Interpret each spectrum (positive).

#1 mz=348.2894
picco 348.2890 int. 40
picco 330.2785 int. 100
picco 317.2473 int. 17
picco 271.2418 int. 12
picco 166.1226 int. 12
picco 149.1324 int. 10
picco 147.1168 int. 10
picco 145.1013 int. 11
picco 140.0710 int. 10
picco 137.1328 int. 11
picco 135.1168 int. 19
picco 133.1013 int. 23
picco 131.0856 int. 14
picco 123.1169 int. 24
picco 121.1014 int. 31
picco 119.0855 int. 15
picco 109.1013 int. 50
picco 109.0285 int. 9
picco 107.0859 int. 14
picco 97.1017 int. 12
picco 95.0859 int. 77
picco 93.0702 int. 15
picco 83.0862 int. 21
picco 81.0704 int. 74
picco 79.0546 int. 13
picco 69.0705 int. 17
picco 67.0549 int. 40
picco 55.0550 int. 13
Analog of rosiptor (C=C1CCC2C(CN)C(C3(C)CCC(O)CC3CO)CCC12C); mass difference +26.0157, +C2H2. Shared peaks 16, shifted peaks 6. Ion C22H38NO2+, neutral C22H37NO2. The scaffold is a hypothesis. Retention 6.3 min.
Peak assignments: m/z 55.0550 C4H7+; m/z 67.0549 C5H7+; m/z 69.0705 C5H9+; m/z 79.0546 C6H7+; m/z 81.0704 C6H9+; m/z 83.0862 C6H11+; m/z 93.0702 C7H9+; m/z 95.0859 C7H11+; m/z 97.1017 C7H13+; m/z 107.0859 C8H11+; m/z 109.1013 C8H13+; m/z 119.0855 C9H11+; m/z 121.1014 C9H13+; m/z 123.1169 C9H15+; m/z 131.0856 C10H11+; m/z 133.1013 C10H13+; m/z 135.1168 C10H15+; m/z 145.1013 C11H13+; m/z 147.1168 C11H15+; m/z 149.1324 C11H17+; m/z 330.2785 C22H36NO+ (loss of H2O); m/z 348.2890 C22H38NO2+ (precursor)

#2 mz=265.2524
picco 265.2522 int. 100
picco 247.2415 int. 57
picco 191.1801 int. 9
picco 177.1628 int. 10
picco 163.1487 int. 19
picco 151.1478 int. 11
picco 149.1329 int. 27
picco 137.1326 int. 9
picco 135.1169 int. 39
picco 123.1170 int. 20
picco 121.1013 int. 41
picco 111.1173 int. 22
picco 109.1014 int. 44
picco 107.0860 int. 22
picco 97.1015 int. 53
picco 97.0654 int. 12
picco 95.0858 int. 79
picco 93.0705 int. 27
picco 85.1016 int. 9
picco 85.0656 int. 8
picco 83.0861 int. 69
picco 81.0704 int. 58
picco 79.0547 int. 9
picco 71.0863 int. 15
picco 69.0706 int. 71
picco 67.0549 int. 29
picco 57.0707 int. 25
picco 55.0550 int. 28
C18H33O+; most likely C18H34O2 as [M+H-H2O]+. No structure assigned. Class: Fatty Acyls. Retention 6.3 min.
Peak assignments: m/z 55.0550 C4H7+; m/z 57.0707 C4H9+; m/z 67.0549 C5H7+; m/z 69.0706 C5H9+; m/z 71.0863 C5H11+; m/z 79.0547 C6H7+; m/z 81.0704 C6H9+; m/z 83.0861 C6H11+; m/z 85.0656 C5H9O+; m/z 85.1016 C6H13+; m/z 93.0705 C7H9+; m/z 95.0858 C7H11+; m/z 97.0654 C6H9O+; m/z 97.1015 C7H13+; m/z 107.0860 C8H11+; m/z 109.1014 C8H13+; m/z 111.1173 C8H15+; m/z 121.1013 C9H13+; m/z 123.1170 C9H15+; m/z 135.1169 C10H15+; m/z 137.1326 C10H17+; m/z 149.1329 C11H17+; m/z 151.1478 C11H19+; m/z 163.1487 C12H19+; m/z 191.1801 C14H23+ (loss of C4H10O); m/z 247.2415 C18H31+ (loss of H2O); m/z 265.2522 C18H33O+ (precursor)

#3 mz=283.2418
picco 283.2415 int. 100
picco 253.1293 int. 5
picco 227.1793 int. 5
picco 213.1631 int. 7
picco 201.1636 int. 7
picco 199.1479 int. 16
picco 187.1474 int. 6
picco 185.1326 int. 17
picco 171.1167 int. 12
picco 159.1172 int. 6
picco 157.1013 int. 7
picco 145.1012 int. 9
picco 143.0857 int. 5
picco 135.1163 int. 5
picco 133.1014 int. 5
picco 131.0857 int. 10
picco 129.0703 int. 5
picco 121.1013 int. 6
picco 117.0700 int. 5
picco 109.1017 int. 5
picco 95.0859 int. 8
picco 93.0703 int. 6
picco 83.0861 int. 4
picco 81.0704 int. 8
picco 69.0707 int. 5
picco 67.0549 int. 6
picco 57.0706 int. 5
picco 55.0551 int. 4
The ion is C21H31+. Retention 6.3 min.
Peak assignments: m/z 55.0551 C4H7+; m/z 57.0706 C4H9+; m/z 67.0549 C5H7+; m/z 69.0707 C5H9+; m/z 81.0704 C6H9+; m/z 83.0861 C6H11+; m/z 93.0703 C7H9+; m/z 95.0859 C7H11+; m/z 109.1017 C8H13+; m/z 117.0700 C9H9+; m/z 121.1013 C9H13+; m/z 129.0703 C10H9+; m/z 131.0857 C10H11+; m/z 133.1014 C10H13+; m/z 135.1163 C10H15+; m/z 143.0857 C11H11+; m/z 145.1012 C11H13+; m/z 157.1013 C12H13+; m/z 159.1172 C12H15+; m/z 171.1167 C13H15+; m/z 185.1326 C14H17+ (loss of C7H14); m/z 199.1479 C15H19+ (loss of C6H12); m/z 201.1636 C15H21+ (loss of C6H10); m/z 213.1631 C16H21+ (loss of C5H10); m/z 227.1793 C17H23+ (loss of C4H8); m/z 283.2415 C21H31+ (precursor)

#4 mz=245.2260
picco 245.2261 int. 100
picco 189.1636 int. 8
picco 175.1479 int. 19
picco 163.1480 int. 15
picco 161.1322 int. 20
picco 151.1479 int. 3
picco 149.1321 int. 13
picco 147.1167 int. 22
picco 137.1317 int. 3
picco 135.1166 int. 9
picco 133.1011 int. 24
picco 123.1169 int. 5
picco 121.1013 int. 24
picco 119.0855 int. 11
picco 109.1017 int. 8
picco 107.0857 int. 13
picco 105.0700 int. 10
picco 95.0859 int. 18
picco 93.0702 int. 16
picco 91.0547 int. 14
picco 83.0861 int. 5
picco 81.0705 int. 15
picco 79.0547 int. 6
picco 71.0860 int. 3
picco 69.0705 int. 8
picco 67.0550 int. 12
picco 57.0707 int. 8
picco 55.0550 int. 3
The ion is C18H29+. May be an in-source fragment. Retention 6.3 min.
Peak assignments: m/z 55.0550 C4H7+; m/z 57.0707 C4H9+; m/z 67.0550 C5H7+; m/z 69.0705 C5H9+; m/z 71.0860 C5H11+; m/z 79.0547 C6H7+; m/z 81.0705 C6H9+; m/z 83.0861 C6H11+; m/z 91.0547 C7H7+; m/z 93.0702 C7H9+; m/z 95.0859 C7H11+; m/z 105.0700 C8H9+; m/z 107.0857 C8H11+; m/z 109.1017 C8H13+; m/z 119.0855 C9H11+; m/z 121.1013 C9H13+; m/z 123.1169 C9H15+; m/z 133.1011 C10H13+; m/z 135.1166 C10H15+; m/z 137.1317 C10H17+; m/z 147.1167 C11H15+ (loss of C7H14); m/z 149.1321 C11H17+ (loss of C7H12); m/z 151.1479 C11H19+ (loss of C7H10); m/z 161.1322 C12H17+ (loss of C6H12); m/z 163.1480 C12H19+ (loss of C6H10); m/z 175.1479 C13H19+ (loss of C5H10); m/z 189.1636 C14H21+ (loss of C4H8); m/z 245.2261 C18H29+ (precursor)

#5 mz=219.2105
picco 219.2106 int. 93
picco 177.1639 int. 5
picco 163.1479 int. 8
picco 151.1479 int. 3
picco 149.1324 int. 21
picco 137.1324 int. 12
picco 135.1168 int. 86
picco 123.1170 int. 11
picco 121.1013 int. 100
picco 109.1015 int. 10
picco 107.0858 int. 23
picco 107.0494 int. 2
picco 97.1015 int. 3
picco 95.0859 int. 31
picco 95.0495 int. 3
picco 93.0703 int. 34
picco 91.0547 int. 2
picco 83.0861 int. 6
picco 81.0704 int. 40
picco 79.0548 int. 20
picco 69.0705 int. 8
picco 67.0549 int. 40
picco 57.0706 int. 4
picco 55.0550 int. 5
The ion is C16H27+. Retention 6.3 min.
Peak assignments: m/z 55.0550 C4H7+; m/z 67.0549 C5H7+; m/z 69.0705 C5H9+; m/z 79.0548 C6H7+; m/z 81.0704 C6H9+; m/z 83.0861 C6H11+; m/z 93.0703 C7H9+; m/z 95.0859 C7H11+; m/z 107.0858 C8H11+; m/z 109.1015 C8H13+; m/z 121.1013 C9H13+ (loss of C7H14); m/z 123.1170 C9H15+ (loss of C7H12); m/z 135.1168 C10H15+ (loss of C6H12); m/z 137.1324 C10H17+ (loss of C6H10); m/z 149.1324 C11H17+ (loss of C5H10); m/z 163.1479 C12H19+ (loss of C4H8); m/z 177.1639 C13H21+ (loss of C3H6); m/z 219.2106 C16H27+ (precursor)

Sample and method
Source: Homo sapiens
Mass spectrometer: Q Exactive
Study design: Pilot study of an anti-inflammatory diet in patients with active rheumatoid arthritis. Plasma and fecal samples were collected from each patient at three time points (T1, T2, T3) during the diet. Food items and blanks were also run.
Sample metadata: extract: methanol-water (1:1); time: visit T3; treatment: anti-inflammatory diet; clinical group: rheumatoid arthritis; method: C18 reverse phase, ESI positive, Q Exactive; material: feces
Title: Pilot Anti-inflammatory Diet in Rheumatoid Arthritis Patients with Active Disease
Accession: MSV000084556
